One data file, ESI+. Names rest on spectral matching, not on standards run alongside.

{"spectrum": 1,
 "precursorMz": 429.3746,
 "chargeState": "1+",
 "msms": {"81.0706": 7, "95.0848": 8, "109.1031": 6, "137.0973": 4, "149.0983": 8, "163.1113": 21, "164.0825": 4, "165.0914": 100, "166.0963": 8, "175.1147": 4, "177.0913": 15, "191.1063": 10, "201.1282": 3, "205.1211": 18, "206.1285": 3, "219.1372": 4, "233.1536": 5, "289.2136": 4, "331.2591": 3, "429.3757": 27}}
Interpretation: Composition C29H49O2+; not identified further. Class: Prenol lipids. It comes off at 740 s.
Possible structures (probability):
  Cc1c(C)c2c(c(C)c1O)C=CC(C)(CCCC(C)CCCC(C)CCCC(C)C)O2 as [M+H]+ 12%
  Tocopherylquinone, CC1=C(C)C(=O)C(CCC(C)(O)CCCC(C)CCCC(C)CCCC(C)C)=C(C)C1=O as [M+H-H2O]+ 9%
  Cc1c(C)c2c(c(C)c1O)CCC(C)(CCCC(C)CCCC(C)CCCC(C)(C)O)O2 as [M+H-H2O]+ 4%
  13-hydroxy-alpha-tocopherol, Cc1c(C)c2c(c(C)c1O)CCC(C)(CCCC(C)CCCC(C)CCCC(C)CO)O2 as [M+H-H2O]+ 3%
  something else 72%
Peak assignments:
  m/z 81.0706 C6H9+
  m/z 95.0848 C7H11+
  m/z 163.1113 C11H15O+
  m/z 165.0914 C10H13O2+
  m/z 177.0913 C11H13O2+
  m/z 191.1063 C12H15O2+
  m/z 205.1211 C13H17O2+
  m/z 219.1372 C14H19O2+
  m/z 233.1536 C15H21O2+
  m/z 429.3757 C29H49O2+ (precursor)

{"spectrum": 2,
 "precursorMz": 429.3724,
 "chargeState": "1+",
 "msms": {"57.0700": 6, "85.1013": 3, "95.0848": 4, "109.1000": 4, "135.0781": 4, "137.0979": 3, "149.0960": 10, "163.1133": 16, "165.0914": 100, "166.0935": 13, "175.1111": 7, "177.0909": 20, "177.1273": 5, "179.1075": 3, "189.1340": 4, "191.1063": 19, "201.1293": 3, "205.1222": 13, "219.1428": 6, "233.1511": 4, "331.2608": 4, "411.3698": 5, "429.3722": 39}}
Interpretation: Composition C29H49O2+; not identified further. Class: Prenol lipids. It comes off at 719 s.
Possible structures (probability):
  Cc1c(C)c2c(c(C)c1O)C=CC(C)(CCCC(C)CCCC(C)CCCC(C)C)O2 as [M+H]+ 12%
  Tocopherylquinone, CC1=C(C)C(=O)C(CCC(C)(O)CCCC(C)CCCC(C)CCCC(C)C)=C(C)C1=O as [M+H-H2O]+ 9%
  Cc1c(C)c2c(c(C)c1O)CCC(C)(CCCC(C)CCCC(C)CCCC(C)(C)O)O2 as [M+H-H2O]+ 4%
  13-hydroxy-alpha-tocopherol, Cc1c(C)c2c(c(C)c1O)CCC(C)(CCCC(C)CCCC(C)CCCC(C)CO)O2 as [M+H-H2O]+ 3%
  something else 72%
Peak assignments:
  m/z 57.0700 C4H9+
  m/z 95.0848 C7H11+
  m/z 149.0960 C10H13O+
  m/z 165.0914 C10H13O2+
  m/z 175.1111 C12H15O+
  m/z 177.0909 C11H13O2+
  m/z 177.1273 C12H17O+
  m/z 191.1063 C12H15O2+
  m/z 205.1222 C13H17O2+
  m/z 429.3722 C29H49O2+ (precursor)

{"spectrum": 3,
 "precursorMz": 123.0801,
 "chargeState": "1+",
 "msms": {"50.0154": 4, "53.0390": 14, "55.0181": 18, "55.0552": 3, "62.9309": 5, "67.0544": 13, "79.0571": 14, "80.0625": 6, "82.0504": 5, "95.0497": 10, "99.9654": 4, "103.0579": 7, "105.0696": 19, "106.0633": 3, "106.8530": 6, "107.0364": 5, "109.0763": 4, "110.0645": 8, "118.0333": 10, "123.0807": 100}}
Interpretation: Composition C8H11O+; not identified further. It comes off at 767 s.
Possible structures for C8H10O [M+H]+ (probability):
  tricyclo[3.3.0.02,8]oct-6-en-4-ol, OC1CC2C3C=CC1C32 6%
  bicyclo[3.2.1]octa-3,6-dien-2-ol, OC1C=CC2C=CC1C2 5%
  something else 89%
Peak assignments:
  m/z 50.0154 C4H2+•
  m/z 53.0390 C4H5+ loss of C4H6O
  m/z 55.0181 C3H3O+ loss of C5H8
  m/z 55.0552 C4H7+ loss of C4H4O
  m/z 67.0544 C5H7+ loss of C3H4O
  m/z 95.0497 C6H7O+ loss of C2H4
  m/z 105.0696 C8H9+ loss of H2O
  m/z 123.0807 C8H11O+ (precursor)

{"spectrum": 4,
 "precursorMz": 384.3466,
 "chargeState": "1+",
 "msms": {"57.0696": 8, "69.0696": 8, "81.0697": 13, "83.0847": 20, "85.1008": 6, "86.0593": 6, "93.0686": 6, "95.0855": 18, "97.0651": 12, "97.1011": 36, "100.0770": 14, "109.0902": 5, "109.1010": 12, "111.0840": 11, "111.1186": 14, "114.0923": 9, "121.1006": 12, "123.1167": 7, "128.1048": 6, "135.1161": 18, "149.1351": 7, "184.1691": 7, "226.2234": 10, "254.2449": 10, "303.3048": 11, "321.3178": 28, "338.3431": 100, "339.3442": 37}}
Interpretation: C23H46NO3+; most likely C23H45NO3 as [M+H]+. No structure assigned. It comes off at 731 s.
Possible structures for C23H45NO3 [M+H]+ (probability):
  23-amino-23-oxotricosanoic acid, NC(=O)CCCCCCCCCCCCCCCCCCCCCC(=O)O 9%
  2-amino-8-oxotricosanoic acid, CCCCCCCCCCCCCCCC(=O)CCCCCC(N)C(=O)O 5%
  something else 86%
Peak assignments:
  m/z 57.0696 C4H9+
  m/z 69.0696 C5H9+
  m/z 81.0697 C6H9+
  m/z 83.0847 C6H11+
  m/z 85.1008 C6H13+
  m/z 86.0593 C4H8NO+
  m/z 95.0855 C7H11+
  m/z 97.0651 C6H9O+
  m/z 97.1011 C7H13+
  m/z 109.1010 C8H13+
  m/z 114.0923 C6H12NO+
  m/z 121.1006 C9H13+
  m/z 123.1167 C9H15+
  m/z 135.1161 C10H15+
  m/z 184.1691 C11H22NO+
  m/z 303.3048 C22H39+ loss of CH7NO3
  m/z 338.3431 C22H44NO+ loss of CH2O2

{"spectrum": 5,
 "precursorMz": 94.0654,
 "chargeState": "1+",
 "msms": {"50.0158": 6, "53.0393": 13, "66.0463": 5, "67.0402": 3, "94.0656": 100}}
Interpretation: Composition C6H8N+; not identified further. It comes off at 797 s.
Peak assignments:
  m/z 50.0158 C4H2+•
  m/z 53.0393 C4H5+ loss of C2H3N
  m/z 94.0656 C6H8N+ (precursor)

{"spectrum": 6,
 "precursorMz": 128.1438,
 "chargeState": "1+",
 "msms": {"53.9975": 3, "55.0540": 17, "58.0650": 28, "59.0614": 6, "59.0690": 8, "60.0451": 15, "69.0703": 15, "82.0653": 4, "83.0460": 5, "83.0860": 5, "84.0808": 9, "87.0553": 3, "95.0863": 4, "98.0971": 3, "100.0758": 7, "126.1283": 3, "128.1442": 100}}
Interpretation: C8H18N+; most likely C8H17N as [M+H]+. No structure assigned. It comes off at 780 s.
Peak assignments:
  m/z 55.0540 C4H7+ loss of C4H11N
  m/z 58.0650 C3H8N+ loss of C5H10
  m/z 69.0703 C5H9+ loss of C3H9N
  m/z 83.0860 C6H11+ loss of C2H7N
  m/z 84.0808 C5H10N+ loss of C3H8
  m/z 98.0971 C6H12N+ loss of C2H6
  m/z 128.1442 C8H18N+ (precursor)

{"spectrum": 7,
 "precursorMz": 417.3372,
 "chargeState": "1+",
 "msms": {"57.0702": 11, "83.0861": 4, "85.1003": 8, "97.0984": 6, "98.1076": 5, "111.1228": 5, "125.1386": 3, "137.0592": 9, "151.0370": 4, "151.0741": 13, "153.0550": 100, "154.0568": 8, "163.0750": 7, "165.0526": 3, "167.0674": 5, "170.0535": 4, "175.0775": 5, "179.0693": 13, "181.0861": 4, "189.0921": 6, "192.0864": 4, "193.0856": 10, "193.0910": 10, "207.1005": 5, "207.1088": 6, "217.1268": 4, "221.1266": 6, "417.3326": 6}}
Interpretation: Composition C27H45O3+; not identified further. It comes off at 722 s.
Peak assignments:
  m/z 57.0702 C4H9+
  m/z 83.0861 C6H11+
  m/z 85.1003 C6H13+
  m/z 137.0592 C8H9O2+
  m/z 153.0550 C8H9O3+
  m/z 163.0750 C10H11O2+
  m/z 179.0693 C10H11O3+
  m/z 181.0861 C10H13O3+
  m/z 189.0921 C12H13O2+
  m/z 193.0856 C11H13O3+
  m/z 207.1005 C12H15O3+
  m/z 417.3326 C27H45O3+ (precursor)

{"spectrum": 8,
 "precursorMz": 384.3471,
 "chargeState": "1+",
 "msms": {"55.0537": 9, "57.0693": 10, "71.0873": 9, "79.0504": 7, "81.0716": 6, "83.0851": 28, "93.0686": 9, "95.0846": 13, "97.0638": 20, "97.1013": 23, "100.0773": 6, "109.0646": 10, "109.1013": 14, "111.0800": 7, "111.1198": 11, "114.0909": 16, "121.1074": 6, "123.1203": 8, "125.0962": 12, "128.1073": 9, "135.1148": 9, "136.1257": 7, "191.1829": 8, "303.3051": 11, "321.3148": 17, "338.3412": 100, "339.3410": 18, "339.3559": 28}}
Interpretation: C23H46NO3+; most likely C23H45NO3 as [M+H]+. No structure assigned. It comes off at 732 s.
Peak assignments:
  m/z 55.0537 C4H7+
  m/z 57.0693 C4H9+
  m/z 83.0851 C6H11+
  m/z 95.0846 C7H11+
  m/z 97.0638 C6H9O+
  m/z 97.1013 C7H13+
  m/z 109.0646 C7H9O+
  m/z 109.1013 C8H13+
  m/z 111.0800 C7H11O+
  m/z 114.0909 C6H12NO+
  m/z 125.0962 C8H13O+
  m/z 128.1073 C7H14NO+
  m/z 303.3051 C22H39+ loss of CH7NO3
  m/z 321.3148 C22H41O+ loss of CH5NO2
  m/z 338.3412 C22H44NO+ loss of CH2O2

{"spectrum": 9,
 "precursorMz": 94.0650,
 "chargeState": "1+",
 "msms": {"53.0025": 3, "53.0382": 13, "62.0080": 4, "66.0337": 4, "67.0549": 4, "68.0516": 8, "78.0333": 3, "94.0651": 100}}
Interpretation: Composition C6H8N+; not identified further. It comes off at 810 s.
Peak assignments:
  m/z 53.0382 C4H5+ loss of C2H3N
  m/z 66.0337 C4H4N+ loss of C2H4
  m/z 67.0549 C5H7+ loss of HCN
  m/z 78.0333 C5H4N+ loss of CH4
  m/z 94.0651 C6H8N+ (precursor)

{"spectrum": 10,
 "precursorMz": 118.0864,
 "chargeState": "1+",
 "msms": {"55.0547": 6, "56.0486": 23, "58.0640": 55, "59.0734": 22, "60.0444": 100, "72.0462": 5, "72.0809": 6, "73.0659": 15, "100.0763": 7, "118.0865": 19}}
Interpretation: Composition C5H12NO2+; not identified further. It comes off at 724 s.
Peak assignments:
  m/z 55.0547 C4H7+ loss of CH5NO2
  m/z 56.0486 C3H6N+ loss of C2H6O2
  m/z 58.0640 C3H8N+ loss of C2H4O2
  m/z 60.0444 C2H6NO+ loss of C3H6O
  m/z 72.0809 C4H10N+ loss of CH2O2
  m/z 100.0763 C5H10NO+ loss of H2O
  m/z 118.0865 C5H12NO2+ (precursor)

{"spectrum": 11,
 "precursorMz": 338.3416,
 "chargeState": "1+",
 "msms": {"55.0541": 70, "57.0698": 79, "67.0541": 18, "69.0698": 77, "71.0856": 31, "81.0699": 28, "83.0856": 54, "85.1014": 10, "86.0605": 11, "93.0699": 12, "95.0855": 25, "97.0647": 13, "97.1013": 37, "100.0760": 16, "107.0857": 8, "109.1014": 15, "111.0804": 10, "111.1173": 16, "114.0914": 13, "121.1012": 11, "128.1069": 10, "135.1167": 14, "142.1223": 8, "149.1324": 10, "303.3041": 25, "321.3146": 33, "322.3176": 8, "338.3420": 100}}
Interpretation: Lipid FA 22:1 amide (C22H43NO, [M+H]+), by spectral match. Compound class: fatty acid amide. It comes off at 689 s.
Peak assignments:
  m/z 55.0541 C4H7+
  m/z 57.0698 C4H9+
  m/z 67.0541 C5H7+
  m/z 69.0698 C5H9+
  m/z 71.0856 C5H11+
  m/z 81.0699 C6H9+
  m/z 83.0856 C6H11+
  m/z 85.1014 C6H13+
  m/z 86.0605 C4H8NO+
  m/z 93.0699 C7H9+
  m/z 95.0855 C7H11+
  m/z 97.0647 C6H9O+
  m/z 97.1013 C7H13+
  m/z 100.0760 C5H10NO+
  m/z 107.0857 C8H11+
  m/z 109.1014 C8H13+
  m/z 111.0804 C7H11O+
  m/z 111.1173 C8H15+
  m/z 114.0914 C6H12NO+
  m/z 121.1012 C9H13+
  m/z 128.1069 C7H14NO+
  m/z 135.1167 C10H15+
  m/z 142.1223 C8H16NO+
  m/z 149.1324 C11H17+
  m/z 303.3041 C22H39+ loss of H2O + NH3
  m/z 321.3146 C22H41O+ loss of NH3
  m/z 338.3420 C22H44NO+ (precursor)

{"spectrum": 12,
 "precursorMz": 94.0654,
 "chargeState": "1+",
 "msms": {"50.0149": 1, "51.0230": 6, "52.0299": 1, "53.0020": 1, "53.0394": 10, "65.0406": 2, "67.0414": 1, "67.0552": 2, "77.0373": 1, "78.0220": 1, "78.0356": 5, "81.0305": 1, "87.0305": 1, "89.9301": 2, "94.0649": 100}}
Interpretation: Composition C6H8N+; not identified further. Class: Pyridines and derivatives. It comes off at 690 s.
Peak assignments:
  m/z 51.0230 C4H3+ loss of C2H5N
  m/z 53.0394 C4H5+ loss of C2H3N
  m/z 67.0552 C5H7+ loss of HCN
  m/z 94.0649 C6H8N+ (precursor)

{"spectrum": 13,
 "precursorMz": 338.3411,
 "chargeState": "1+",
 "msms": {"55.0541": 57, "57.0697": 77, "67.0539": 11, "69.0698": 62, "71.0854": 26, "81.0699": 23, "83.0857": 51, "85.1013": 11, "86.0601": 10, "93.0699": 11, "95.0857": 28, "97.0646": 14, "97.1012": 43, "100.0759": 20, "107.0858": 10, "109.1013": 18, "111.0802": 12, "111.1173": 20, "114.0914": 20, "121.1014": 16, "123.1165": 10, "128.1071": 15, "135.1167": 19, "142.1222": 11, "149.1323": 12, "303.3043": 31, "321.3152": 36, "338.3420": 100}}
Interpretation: [M+H]+ of FA 22:1 amide, C22H43NO; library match, given at the level the spectrum supports. Belongs to fatty acid amide. It comes off at 687 s.
Peak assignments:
  m/z 55.0541 C4H7+
  m/z 57.0697 C4H9+
  m/z 67.0539 C5H7+
  m/z 69.0698 C5H9+
  m/z 71.0854 C5H11+
  m/z 81.0699 C6H9+
  m/z 83.0857 C6H11+
  m/z 85.1013 C6H13+
  m/z 86.0601 C4H8NO+
  m/z 93.0699 C7H9+
  m/z 95.0857 C7H11+
  m/z 97.0646 C6H9O+
  m/z 97.1012 C7H13+
  m/z 100.0759 C5H10NO+
  m/z 107.0858 C8H11+
  m/z 109.1013 C8H13+
  m/z 111.0802 C7H11O+
  m/z 111.1173 C8H15+
  m/z 114.0914 C6H12NO+
  m/z 121.1014 C9H13+
  m/z 123.1165 C9H15+
  m/z 128.1071 C7H14NO+
  m/z 135.1167 C10H15+
  m/z 142.1222 C8H16NO+
  m/z 149.1323 C11H17+
  m/z 303.3043 C22H39+ loss of H2O + NH3
  m/z 321.3152 C22H41O+ loss of NH3
  m/z 338.3420 C22H44NO+ (precursor)

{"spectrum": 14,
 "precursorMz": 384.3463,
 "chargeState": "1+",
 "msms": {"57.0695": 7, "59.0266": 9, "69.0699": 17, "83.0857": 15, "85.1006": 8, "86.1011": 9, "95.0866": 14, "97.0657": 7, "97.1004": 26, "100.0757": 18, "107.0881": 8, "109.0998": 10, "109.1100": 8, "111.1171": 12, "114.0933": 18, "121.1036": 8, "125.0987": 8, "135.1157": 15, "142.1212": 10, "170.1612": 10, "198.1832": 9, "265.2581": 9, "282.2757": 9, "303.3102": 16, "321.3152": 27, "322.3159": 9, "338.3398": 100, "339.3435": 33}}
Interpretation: Composition C23H46NO3+; not identified further. It comes off at 707 s.
Peak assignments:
  m/z 57.0695 C4H9+
  m/z 69.0699 C5H9+
  m/z 83.0857 C6H11+
  m/z 85.1006 C6H13+
  m/z 97.0657 C6H9O+
  m/z 97.1004 C7H13+
  m/z 100.0757 C5H10NO+
  m/z 111.1171 C8H15+
  m/z 135.1157 C10H15+
  m/z 321.3152 C22H41O+ loss of CH5NO2
  m/z 338.3398 C22H44NO+ loss of CH2O2

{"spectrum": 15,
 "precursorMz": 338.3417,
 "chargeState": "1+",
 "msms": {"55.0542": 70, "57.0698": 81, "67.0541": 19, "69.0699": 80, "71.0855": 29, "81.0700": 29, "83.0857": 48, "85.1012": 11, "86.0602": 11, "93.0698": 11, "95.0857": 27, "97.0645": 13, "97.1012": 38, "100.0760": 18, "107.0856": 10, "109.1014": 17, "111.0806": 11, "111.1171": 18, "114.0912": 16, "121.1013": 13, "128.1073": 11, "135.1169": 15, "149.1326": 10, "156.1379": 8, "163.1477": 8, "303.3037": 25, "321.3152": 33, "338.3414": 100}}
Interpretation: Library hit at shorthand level: FA 22:1 amide | C22H43NO | [M+H]+. (fatty acid amide). It comes off at 688 s.
Peak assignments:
  m/z 55.0542 C4H7+
  m/z 57.0698 C4H9+
  m/z 67.0541 C5H7+
  m/z 69.0699 C5H9+
  m/z 71.0855 C5H11+
  m/z 81.0700 C6H9+
  m/z 83.0857 C6H11+
  m/z 85.1012 C6H13+
  m/z 86.0602 C4H8NO+
  m/z 93.0698 C7H9+
  m/z 95.0857 C7H11+
  m/z 97.0645 C6H9O+
  m/z 97.1012 C7H13+
  m/z 100.0760 C5H10NO+
  m/z 107.0856 C8H11+
  m/z 109.1014 C8H13+
  m/z 111.0806 C7H11O+
  m/z 111.1171 C8H15+
  m/z 114.0912 C6H12NO+
  m/z 121.1013 C9H13+
  m/z 128.1073 C7H14NO+
  m/z 135.1169 C10H15+
  m/z 149.1326 C11H17+
  m/z 156.1379 C9H18NO+
  m/z 163.1477 C12H19+
  m/z 303.3037 C22H39+ loss of H2O + NH3
  m/z 321.3152 C22H41O+ loss of NH3
  m/z 338.3414 C22H44NO+ (precursor)

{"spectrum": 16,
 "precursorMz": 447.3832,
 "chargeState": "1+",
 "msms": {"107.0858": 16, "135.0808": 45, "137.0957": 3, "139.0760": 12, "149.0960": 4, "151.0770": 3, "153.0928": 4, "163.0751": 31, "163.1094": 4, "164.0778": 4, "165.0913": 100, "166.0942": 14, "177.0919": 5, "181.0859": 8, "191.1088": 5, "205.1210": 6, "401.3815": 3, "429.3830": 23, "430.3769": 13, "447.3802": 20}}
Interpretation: C29H51O3+; most likely C29H50O3 as [M+H]+. No structure assigned. Class: Prenol lipids. It comes off at 730 s.
Possible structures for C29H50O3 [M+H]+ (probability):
  Tocopherylquinone, CC1=C(C)C(=O)C(CCC(C)(O)CCCC(C)CCCC(C)CCCC(C)C)=C(C)C1=O 50%
  CC1=C(C)C(=O)C2(CCC(C)CCCC(C)CCCC(C)CCCC(C)C)OC2(C)C1=O 6%
  CC1=C(C)C2=C(CCC(C)(CCCC(C)CCCC(C)CCCC(C)C)O2)C(C)(O)C1=O 6%
  Cc1c(O)c(C)c2c(c1CO)OC(C)(CCCC(C)CCCC(C)CCCC(C)C)CC2 5%
  CC1=C(C)C(C)(O)C(=O)C2=C1OC(C)(CCCC(C)CCCC(C)CCCC(C)C)CC2 4%
  something else 29%
Peak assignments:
  m/z 107.0858 C8H11+
  m/z 135.0808 C9H11O+
  m/z 139.0760 C8H11O2+
  m/z 163.0751 C10H11O2+
  m/z 165.0913 C10H13O2+
  m/z 177.0919 C11H13O2+
  m/z 181.0859 C10H13O3+
  m/z 205.1210 C13H17O2+
  m/z 447.3802 C29H51O3+ (precursor)

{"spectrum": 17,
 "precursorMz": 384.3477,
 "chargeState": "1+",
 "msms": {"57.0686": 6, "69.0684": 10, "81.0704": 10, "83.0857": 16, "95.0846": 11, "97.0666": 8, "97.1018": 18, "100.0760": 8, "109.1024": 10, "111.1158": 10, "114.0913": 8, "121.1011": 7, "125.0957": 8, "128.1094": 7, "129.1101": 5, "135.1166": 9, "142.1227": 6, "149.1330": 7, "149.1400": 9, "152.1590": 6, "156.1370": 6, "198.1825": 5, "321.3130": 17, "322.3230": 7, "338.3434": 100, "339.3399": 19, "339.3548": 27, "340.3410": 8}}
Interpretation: C23H46NO3+; most likely C23H45NO3 as [M+H]+. No structure assigned. It comes off at 730 s.
Peak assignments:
  m/z 81.0704 C6H9+
  m/z 83.0857 C6H11+
  m/z 95.0846 C7H11+
  m/z 97.1018 C7H13+
  m/z 100.0760 C5H10NO+
  m/z 111.1158 C8H15+
  m/z 114.0913 C6H12NO+
  m/z 121.1011 C9H13+
  m/z 125.0957 C8H13O+
  m/z 135.1166 C10H15+
  m/z 142.1227 C8H16NO+
  m/z 149.1330 C11H17+
  m/z 321.3130 C22H41O+ loss of CH5NO2
  m/z 338.3434 C22H44NO+ loss of CH2O2

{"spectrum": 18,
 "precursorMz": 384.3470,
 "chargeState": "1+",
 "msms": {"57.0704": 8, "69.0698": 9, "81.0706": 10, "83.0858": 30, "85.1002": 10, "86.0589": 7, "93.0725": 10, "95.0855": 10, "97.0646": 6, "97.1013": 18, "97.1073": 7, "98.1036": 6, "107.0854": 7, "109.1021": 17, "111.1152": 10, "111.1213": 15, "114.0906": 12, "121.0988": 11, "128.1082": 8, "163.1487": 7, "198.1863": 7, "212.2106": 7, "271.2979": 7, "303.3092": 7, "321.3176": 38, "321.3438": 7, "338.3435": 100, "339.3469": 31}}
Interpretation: C23H46NO3+; most likely C23H45NO3 as [M+H]+. No structure assigned. It comes off at 706 s.
Possible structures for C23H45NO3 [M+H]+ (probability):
  23-amino-23-oxotricosanoic acid, NC(=O)CCCCCCCCCCCCCCCCCCCCCC(=O)O 16%
  something else 84%
Peak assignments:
  m/z 57.0704 C4H9+
  m/z 69.0698 C5H9+
  m/z 81.0706 C6H9+
  m/z 83.0858 C6H11+
  m/z 85.1002 C6H13+
  m/z 86.0589 C4H8NO+
  m/z 95.0855 C7H11+
  m/z 97.0646 C6H9O+
  m/z 97.1013 C7H13+
  m/z 107.0854 C8H11+
  m/z 109.1021 C8H13+
  m/z 114.0906 C6H12NO+
  m/z 163.1487 C12H19+
  m/z 198.1863 C12H24NO+
  m/z 271.2979 C18H39O+
  m/z 338.3435 C22H44NO+ loss of CH2O2

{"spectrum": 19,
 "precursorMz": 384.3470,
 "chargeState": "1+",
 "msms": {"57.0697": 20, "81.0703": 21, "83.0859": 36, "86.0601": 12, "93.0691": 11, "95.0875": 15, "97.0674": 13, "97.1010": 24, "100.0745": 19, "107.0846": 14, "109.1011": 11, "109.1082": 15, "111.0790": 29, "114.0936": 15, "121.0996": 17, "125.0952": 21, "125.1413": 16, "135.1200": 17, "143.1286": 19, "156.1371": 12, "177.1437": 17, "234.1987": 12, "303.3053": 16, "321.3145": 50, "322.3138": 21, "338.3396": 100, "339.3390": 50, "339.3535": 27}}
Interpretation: Composition C23H46NO3+; not identified further. It comes off at 719 s.
Peak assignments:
  m/z 57.0697 C4H9+
  m/z 81.0703 C6H9+
  m/z 83.0859 C6H11+
  m/z 86.0601 C4H8NO+
  m/z 93.0691 C7H9+
  m/z 97.1010 C7H13+
  m/z 107.0846 C8H11+
  m/z 109.1011 C8H13+
  m/z 125.0952 C8H13O+
  m/z 303.3053 C22H39+ loss of CH7NO3
  m/z 321.3145 C22H41O+ loss of CH5NO2
  m/z 338.3396 C22H44NO+ loss of CH2O2

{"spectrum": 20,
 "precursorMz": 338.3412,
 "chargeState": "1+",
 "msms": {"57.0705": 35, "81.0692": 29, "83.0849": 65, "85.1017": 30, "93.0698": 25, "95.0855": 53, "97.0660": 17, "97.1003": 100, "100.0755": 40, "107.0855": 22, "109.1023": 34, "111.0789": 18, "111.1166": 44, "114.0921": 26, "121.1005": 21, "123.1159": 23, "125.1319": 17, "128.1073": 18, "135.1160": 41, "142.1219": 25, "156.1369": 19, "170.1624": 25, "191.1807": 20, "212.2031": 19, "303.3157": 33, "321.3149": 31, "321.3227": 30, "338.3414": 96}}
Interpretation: Tentative: FA 22:1 amide (C22H43NO, [M+H]+). Compound class: fatty acid amide. It comes off at 699 s.
Peak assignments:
  m/z 57.0705 C4H9+
  m/z 81.0692 C6H9+
  m/z 83.0849 C6H11+
  m/z 85.1017 C6H13+
  m/z 93.0698 C7H9+
  m/z 95.0855 C7H11+
  m/z 97.1003 C7H13+
  m/z 100.0755 C5H10NO+
  m/z 107.0855 C8H11+
  m/z 111.1166 C8H15+
  m/z 114.0921 C6H12NO+
  m/z 121.1005 C9H13+
  m/z 123.1159 C9H15+
  m/z 125.1319 C9H17+
  m/z 128.1073 C7H14NO+
  m/z 135.1160 C10H15+
  m/z 142.1219 C8H16NO+
  m/z 321.3149 C22H41O+ loss of NH3
  m/z 338.3414 C22H44NO+ (precursor)

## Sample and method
Organism or sample type: Dictyotales
Acquired on: UHPLC-ESI-MS qTof
Preparation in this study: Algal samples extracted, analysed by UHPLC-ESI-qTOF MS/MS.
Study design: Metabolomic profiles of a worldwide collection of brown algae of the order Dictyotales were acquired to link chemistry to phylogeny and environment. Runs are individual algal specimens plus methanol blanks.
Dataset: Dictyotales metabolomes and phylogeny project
